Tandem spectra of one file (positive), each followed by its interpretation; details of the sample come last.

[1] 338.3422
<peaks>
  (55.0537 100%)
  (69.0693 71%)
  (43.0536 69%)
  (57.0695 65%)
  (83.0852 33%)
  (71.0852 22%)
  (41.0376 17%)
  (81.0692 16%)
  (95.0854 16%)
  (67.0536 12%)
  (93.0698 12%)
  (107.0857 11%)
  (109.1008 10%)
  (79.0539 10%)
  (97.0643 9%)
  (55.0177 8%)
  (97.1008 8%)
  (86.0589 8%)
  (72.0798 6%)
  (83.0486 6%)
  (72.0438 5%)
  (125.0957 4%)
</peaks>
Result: Level 3: C22H43NO | [M+H]+ | FA 22:1 amide or isomer. Retention time: 359 s.
Annotated peaks: 125.0957: C8H13O+; 109.1008: C8H13+; 107.0857: C8H11+; 97.1008: C7H13+; 97.0643: C6H9O+; 95.0854: C7H11+; 93.0698: C7H9+; 86.0589: C4H8NO+; 83.0852: C6H11+; 83.0486: C5H7O+; 81.0692: C6H9+; 72.0798: C4H10N+; 71.0852: C5H11+; 69.0693: C5H9+; 67.0536: C5H7+; 57.0695: C4H9+; 55.0537: C4H7+; 55.0177: C3H3O+; 43.0536: C3H7+; 41.0376: C3H5+

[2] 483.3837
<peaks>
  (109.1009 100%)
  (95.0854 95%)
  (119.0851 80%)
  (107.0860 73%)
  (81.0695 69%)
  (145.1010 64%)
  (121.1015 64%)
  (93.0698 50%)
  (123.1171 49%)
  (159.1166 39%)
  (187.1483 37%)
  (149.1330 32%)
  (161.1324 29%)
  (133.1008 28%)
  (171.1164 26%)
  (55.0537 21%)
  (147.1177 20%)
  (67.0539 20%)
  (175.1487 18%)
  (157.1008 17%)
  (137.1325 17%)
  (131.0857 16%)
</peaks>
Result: The ion is C32H51O3+. Confidence 0.99. Retention time: 311 s.
Annotated peaks: 187.1483: C14H19+; 171.1164: C13H15+; 161.1324: C12H17+; 159.1166: C12H15+; 157.1008: C12H13+; 149.1330: C11H17+; 145.1010: C11H13+; 137.1325: C10H17+; 133.1008: C10H13+; 131.0857: C10H11+; 123.1171: C9H15+; 121.1015: C9H13+; 119.0851: C9H11+; 109.1009: C8H13+; 107.0860: C8H11+; 95.0854: C7H11+; 93.0698: C7H9+; 81.0695: C6H9+; 67.0539: C5H7+; 55.0537: C4H7+

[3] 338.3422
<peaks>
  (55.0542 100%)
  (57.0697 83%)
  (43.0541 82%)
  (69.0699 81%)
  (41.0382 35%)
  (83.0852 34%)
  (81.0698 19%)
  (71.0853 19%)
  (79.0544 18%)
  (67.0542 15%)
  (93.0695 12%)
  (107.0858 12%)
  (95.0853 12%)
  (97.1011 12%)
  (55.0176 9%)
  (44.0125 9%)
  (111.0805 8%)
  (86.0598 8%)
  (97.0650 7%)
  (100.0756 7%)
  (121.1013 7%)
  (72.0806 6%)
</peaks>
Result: The ion is C22H44NO+. Class: Fatty Acyls. Confidence 1.00. Retention time: 360 s.
Annotated peaks: 121.1013: C9H13+; 111.0805: C7H11O+; 107.0858: C8H11+; 100.0756: C5H10NO+; 97.1011: C7H13+; 97.0650: C6H9O+; 95.0853: C7H11+; 93.0695: C7H9+; 86.0598: C4H8NO+; 83.0852: C6H11+; 81.0698: C6H9+; 79.0544: C6H7+; 72.0806: C4H10N+; 71.0853: C5H11+; 69.0699: C5H9+; 67.0542: C5H7+; 57.0697: C4H9+; 55.0542: C4H7+; 55.0176: C3H3O+; 44.0125: CH2NO+; 43.0541: C3H7+; 41.0382: C3H5+

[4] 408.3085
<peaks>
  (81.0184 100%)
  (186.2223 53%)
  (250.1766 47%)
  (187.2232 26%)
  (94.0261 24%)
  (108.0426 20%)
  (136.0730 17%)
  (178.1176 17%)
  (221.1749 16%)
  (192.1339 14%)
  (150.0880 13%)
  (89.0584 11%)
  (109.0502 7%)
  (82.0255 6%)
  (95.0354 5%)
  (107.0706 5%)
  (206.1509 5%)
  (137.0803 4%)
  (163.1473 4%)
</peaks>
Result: Unknown. Retention time: 302 s.

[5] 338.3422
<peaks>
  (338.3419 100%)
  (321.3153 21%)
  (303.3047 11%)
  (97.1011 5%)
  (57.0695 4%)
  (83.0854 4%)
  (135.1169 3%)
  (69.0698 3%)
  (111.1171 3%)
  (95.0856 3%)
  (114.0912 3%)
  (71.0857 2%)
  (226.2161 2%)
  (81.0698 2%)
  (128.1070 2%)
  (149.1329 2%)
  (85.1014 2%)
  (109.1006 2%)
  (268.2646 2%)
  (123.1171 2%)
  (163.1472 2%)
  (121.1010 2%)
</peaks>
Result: [M+H]+ of FA 22:1 amide, C22H43NO; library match, given at the level the spectrum supports. The chain is known only by its carbons and double bonds. Retention time: 360 s.
Annotated peaks: 338.3419: C22H44NO+ precursor; 321.3153: C22H41O+ loss of NH3; 303.3047: C22H39+ loss of H2O + NH3; 226.2161: C14H28NO+; 163.1472: C12H19+; 149.1329: C11H17+; 135.1169: C10H15+; 128.1070: C7H14NO+; 123.1171: C9H15+; 121.1010: C9H13+; 114.0912: C6H12NO+; 111.1171: C8H15+; 109.1006: C8H13+; 97.1011: C7H13+; 95.0856: C7H11+; 85.1014: C6H13+; 83.0854: C6H11+; 81.0698: C6H9+

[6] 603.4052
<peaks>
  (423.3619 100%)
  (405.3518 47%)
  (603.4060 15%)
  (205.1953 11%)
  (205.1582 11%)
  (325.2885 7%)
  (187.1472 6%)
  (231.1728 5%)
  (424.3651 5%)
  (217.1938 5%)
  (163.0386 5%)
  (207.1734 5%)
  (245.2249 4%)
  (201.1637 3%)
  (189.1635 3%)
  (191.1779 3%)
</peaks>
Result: The ion is C39H55O5+. Confidence 0.92. Retention time: 282 s.
Annotated peaks: 603.4060: C39H55O5+ precursor; 423.3619: C30H47O+; 405.3518: C30H45+; 325.2885: C24H37+; 231.1728: C16H23O+; 217.1938: C16H25+; 207.1734: C14H23O+; 205.1953: C15H25+; 205.1582: C14H21O+; 187.1472: C14H19+; 163.0386: C9H7O3+

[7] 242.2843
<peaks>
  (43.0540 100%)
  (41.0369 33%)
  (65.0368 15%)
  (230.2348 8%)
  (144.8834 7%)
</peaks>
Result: The ion is C16H36N+. Class: Organonitrogen compounds. Confidence 1.00. Retention time: 302 s.
Annotated peaks: 43.0540: C3H7+

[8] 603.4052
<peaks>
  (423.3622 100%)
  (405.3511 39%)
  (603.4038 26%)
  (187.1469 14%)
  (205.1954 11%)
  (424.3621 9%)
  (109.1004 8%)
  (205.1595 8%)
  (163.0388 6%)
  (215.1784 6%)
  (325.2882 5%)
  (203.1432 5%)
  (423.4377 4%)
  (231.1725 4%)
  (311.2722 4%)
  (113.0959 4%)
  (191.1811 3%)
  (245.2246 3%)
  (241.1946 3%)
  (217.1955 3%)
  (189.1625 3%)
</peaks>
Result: The ion is C39H55O5+. Confidence 0.92. Retention time: 274 s.
Annotated peaks: 603.4038: C39H55O5+ precursor; 423.3622: C30H47O+; 405.3511: C30H45+; 325.2882: C24H37+; 215.1784: C16H23+; 205.1954: C15H25+; 203.1432: C14H19O+; 187.1469: C14H19+; 163.0388: C9H7O3+; 109.1004: C8H13+

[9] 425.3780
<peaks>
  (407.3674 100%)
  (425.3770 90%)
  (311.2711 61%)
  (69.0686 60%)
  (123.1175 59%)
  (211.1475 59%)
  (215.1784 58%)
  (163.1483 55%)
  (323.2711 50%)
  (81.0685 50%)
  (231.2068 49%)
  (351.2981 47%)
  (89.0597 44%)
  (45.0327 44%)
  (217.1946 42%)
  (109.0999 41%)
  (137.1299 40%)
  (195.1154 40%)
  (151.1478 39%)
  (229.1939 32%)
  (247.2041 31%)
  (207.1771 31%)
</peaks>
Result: The ion is C30H49O+. Confidence 1.00. Retention time: 364 s.
Candidates for C30H52O3 [M+H-2H2O]+, with the chance of each: Protopanaxadiol, CC(C)=CCCC(C)(O)C1CCC2(C)C1C(O)CC1C3(C)CCC(O)C(C)(C)C3CCC12C 0.30; something else 0.70
Annotated peaks: 425.3770: C30H49O+ precursor; 407.3674: C30H47+ loss of H2O; 323.2711: C24H35+; 311.2711: C23H35+; 247.2041: C17H27O+; 229.1939: C17H25+; 217.1946: C16H25+; 215.1784: C16H23+; 211.1475: C16H19+; 195.1154: C15H15+; 163.1483: C12H19+; 151.1478: C11H19+; 123.1175: C9H15+; 45.0327: C2H5O+

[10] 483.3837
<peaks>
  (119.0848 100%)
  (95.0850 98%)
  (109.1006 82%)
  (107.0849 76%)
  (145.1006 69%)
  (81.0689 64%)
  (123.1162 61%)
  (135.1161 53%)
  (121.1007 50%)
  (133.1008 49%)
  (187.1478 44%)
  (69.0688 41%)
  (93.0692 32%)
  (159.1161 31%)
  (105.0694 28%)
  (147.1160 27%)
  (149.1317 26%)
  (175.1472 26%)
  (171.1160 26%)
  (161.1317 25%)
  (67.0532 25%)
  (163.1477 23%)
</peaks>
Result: Likely formula C32H50O3 ([M+H]+, ion C32H51O3+). Confidence 0.90. Retention time: 316 s.
Annotated peaks: 187.1478: C14H19+; 175.1472: C13H19+; 171.1160: C13H15+; 163.1477: C12H19+; 161.1317: C12H17+; 159.1161: C12H15+; 149.1317: C11H17+; 147.1160: C11H15+; 145.1006: C11H13+; 135.1161: C10H15+; 133.1008: C10H13+; 123.1162: C9H15+; 121.1007: C9H13+; 119.0848: C9H11+; 109.1006: C8H13+; 107.0849: C8H11+; 105.0694: C8H9+; 95.0850: C7H11+; 93.0692: C7H9+; 81.0689: C6H9+; 69.0688: C5H9+; 67.0532: C5H7+

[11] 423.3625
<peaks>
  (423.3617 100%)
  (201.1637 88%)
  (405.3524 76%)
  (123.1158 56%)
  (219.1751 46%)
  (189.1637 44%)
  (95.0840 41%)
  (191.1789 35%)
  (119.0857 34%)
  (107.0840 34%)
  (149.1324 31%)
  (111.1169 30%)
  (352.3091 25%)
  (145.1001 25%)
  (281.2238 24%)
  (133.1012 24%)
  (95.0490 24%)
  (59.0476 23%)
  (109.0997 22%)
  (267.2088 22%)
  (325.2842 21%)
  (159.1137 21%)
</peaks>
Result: The ion is C30H47O+. Confidence 0.94. Retention time: 282 s.
Annotated peaks: 423.3617: C30H47O+ precursor; 405.3524: C30H45+ loss of H2O; 267.2088: C20H27+; 219.1751: C15H23O+; 201.1637: C15H21+; 191.1789: C14H23+; 189.1637: C14H21+; 149.1324: C11H17+; 145.1001: C11H13+; 133.1012: C10H13+; 123.1158: C9H15+; 119.0857: C9H11+; 111.1169: C8H15+; 95.0490: C6H7O+

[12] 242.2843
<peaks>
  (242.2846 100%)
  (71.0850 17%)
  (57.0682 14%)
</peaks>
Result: The ion is C16H36N+. Class: Organonitrogen compounds. Confidence 1.00. Retention time: 333 s.
Annotated peaks: 242.2846: C16H36N+ precursor; 71.0850: C5H11+

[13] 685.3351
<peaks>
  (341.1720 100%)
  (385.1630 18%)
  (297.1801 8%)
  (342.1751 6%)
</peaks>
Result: Level 4: C35H41FN10O4 | [M+H]+. Retention time: 286 s.

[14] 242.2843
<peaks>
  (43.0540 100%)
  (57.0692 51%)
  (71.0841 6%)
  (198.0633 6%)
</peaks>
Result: The ion is C16H36N+. Confidence 1.00. Retention time: 351 s.
Annotated peaks: 57.0692: C4H9+; 43.0540: C3H7+

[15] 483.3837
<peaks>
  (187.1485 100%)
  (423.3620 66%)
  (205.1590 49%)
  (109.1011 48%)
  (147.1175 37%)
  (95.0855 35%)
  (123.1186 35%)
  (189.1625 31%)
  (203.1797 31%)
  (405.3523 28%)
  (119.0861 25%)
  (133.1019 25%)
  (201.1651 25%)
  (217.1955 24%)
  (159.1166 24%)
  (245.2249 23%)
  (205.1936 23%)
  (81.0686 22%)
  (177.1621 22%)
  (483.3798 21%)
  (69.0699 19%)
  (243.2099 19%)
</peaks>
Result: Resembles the [M+H-H2O]+ spectrum of 4,5,9,9,13,20,20-heptamethyl-24-oxahexacyclo[17.3.2.0<1,18>.0<4,17>.0<5,14>.0< 8,13>]tetracos-10-yl acetate (CC(=O)OC1CCC2(C)C(CCC3(C)C2CCC2C4C5OCC4(CCC5(C)C)CCC23C)C1(C)C, m/z 467.3884); the precursor differs by +O. That gives C32H51O3+. The formula is firmer than the structure. Retention time: 313 s.
Annotated peaks: 483.3798: C32H51O3+ precursor; 423.3620: C30H47O+ loss of C2H4O2; 245.2249: C18H29+; 243.2099: C18H27+; 217.1955: C16H25+; 205.1936: C15H25+; 205.1590: C14H21O+; 203.1797: C15H23+; 189.1625: C14H21+; 187.1485: C14H19+; 159.1166: C12H15+; 147.1175: C11H15+; 133.1019: C10H13+; 119.0861: C9H11+; 109.1011: C8H13+; 95.0855: C7H11+; 69.0699: C5H9+

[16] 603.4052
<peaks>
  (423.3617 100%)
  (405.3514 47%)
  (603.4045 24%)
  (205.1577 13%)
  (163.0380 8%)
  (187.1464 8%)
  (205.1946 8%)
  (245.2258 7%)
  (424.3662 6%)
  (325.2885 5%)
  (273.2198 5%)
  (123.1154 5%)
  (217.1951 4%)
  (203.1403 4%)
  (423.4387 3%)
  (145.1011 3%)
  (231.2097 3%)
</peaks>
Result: The ion is C39H55O5+. Confidence 0.92. Retention time: 280 s.
Annotated peaks: 603.4045: C39H55O5+ precursor; 423.3617: C30H47O+; 405.3514: C30H45+; 325.2885: C24H37+; 273.2198: C19H29O+; 245.2258: C18H29+; 217.1951: C16H25+; 205.1946: C15H25+; 205.1577: C14H21O+; 163.0380: C9H7O3+

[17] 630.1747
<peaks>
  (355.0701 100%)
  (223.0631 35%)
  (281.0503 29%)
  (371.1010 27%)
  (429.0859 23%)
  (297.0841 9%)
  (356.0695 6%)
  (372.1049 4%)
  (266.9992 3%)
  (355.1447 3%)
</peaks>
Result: Not annotated. Retention time: 284 s.

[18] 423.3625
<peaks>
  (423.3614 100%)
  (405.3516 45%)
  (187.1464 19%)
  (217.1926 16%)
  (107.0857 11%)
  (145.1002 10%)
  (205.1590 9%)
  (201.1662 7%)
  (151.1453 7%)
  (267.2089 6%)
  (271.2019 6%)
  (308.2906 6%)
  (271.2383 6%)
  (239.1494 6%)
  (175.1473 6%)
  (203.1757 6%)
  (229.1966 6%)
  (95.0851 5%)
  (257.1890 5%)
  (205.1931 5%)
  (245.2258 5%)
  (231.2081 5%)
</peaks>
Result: The ion is C30H47O+. Confidence 0.98. Retention time: 275 s.
Annotated peaks: 423.3614: C30H47O+ precursor; 405.3516: C30H45+ loss of H2O; 267.2089: C20H27+; 257.1890: C18H25O+; 245.2258: C18H29+; 205.1590: C14H21O+; 175.1473: C13H19+; 145.1002: C11H13+; 107.0857: C8H11+; 95.0851: C7H11+

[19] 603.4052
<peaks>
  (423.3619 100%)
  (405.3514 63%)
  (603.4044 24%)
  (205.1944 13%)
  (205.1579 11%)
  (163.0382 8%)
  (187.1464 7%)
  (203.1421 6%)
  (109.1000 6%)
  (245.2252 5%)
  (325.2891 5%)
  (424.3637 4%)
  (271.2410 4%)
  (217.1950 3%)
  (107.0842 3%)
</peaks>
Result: The ion is C39H55O5+. Confidence 0.92. Retention time: 276 s.
Annotated peaks: 603.4044: C39H55O5+ precursor; 423.3619: C30H47O+; 405.3514: C30H45+; 325.2891: C24H37+; 245.2252: C18H29+; 205.1944: C15H25+; 205.1579: C14H21O+; 203.1421: C14H19O+; 163.0382: C9H7O3+; 109.1000: C8H13+

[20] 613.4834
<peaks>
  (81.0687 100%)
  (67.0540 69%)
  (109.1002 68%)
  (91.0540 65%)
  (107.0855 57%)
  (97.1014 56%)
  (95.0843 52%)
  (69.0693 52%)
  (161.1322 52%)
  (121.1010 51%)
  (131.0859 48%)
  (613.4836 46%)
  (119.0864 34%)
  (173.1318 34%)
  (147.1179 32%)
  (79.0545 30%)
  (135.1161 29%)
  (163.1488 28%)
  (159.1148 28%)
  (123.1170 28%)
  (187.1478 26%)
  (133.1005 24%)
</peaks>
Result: Best ion formula, uncertain: C39H65O5+. Retention time: 338 s.
Annotated peaks: 613.4836: C39H65O5+ precursor; 187.1478: C14H19+; 173.1318: C13H17+; 161.1322: C12H17+; 135.1161: C10H15+; 133.1005: C10H13+; 131.0859: C10H11+; 123.1170: C9H15+; 121.1010: C9H13+; 109.1002: C8H13+; 107.0855: C8H11+; 97.1014: C7H13+; 91.0540: C7H7+; 81.0687: C6H9+; 79.0545: C6H7+; 69.0693: C5H9+; 67.0540: C5H7+

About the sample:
Organism or sample type: Thapsia garganica
Preparation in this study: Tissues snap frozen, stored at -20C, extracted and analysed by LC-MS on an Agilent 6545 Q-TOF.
Study: Thapsia Chemical Defense
Keywords: Thapsia, Chemical defense, Thapsigargin, Nortrilobolide
Repository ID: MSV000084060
